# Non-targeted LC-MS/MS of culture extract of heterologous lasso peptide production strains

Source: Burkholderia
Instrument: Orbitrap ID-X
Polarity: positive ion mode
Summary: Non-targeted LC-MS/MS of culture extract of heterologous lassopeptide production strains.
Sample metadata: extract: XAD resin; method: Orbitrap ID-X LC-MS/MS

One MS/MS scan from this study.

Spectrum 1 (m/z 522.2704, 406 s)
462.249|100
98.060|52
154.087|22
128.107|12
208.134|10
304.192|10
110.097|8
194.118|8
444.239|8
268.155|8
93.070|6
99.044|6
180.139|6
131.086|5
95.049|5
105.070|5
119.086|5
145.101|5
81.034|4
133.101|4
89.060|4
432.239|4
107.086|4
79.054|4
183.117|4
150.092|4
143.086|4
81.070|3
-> C27H40NO9+; most likely C27H39NO9 as [M+H]+. No structure assigned. (p = 0.81).
Peak assignments: m/z 81.034 C5H5O+; m/z 89.060 C4H9O2+; m/z 93.070 C7H9+; m/z 95.049 C6H7O+; m/z 98.060 C5H8NO+; m/z 99.044 C5H7O2+; m/z 105.070 C8H9+; m/z 107.086 C8H11+; m/z 110.097 C7H12N+; m/z 119.086 C9H11+; m/z 128.107 C7H14NO+; m/z 131.086 C10H11+; m/z 145.101 C11H13+; m/z 154.087 C8H12NO2+; m/z 180.139 C11H18NO+; m/z 194.118 C11H16NO2+; m/z 208.134 C12H18NO2+; m/z 268.155 C14H22NO4+; m/z 304.192 C18H26NO3+; m/z 432.239 C24H34NO6+ (C3H6O3 lost); m/z 444.239 C25H34NO6+ (C2H6O3 lost); m/z 462.249 C25H36NO7+ (C2H4O2 lost)
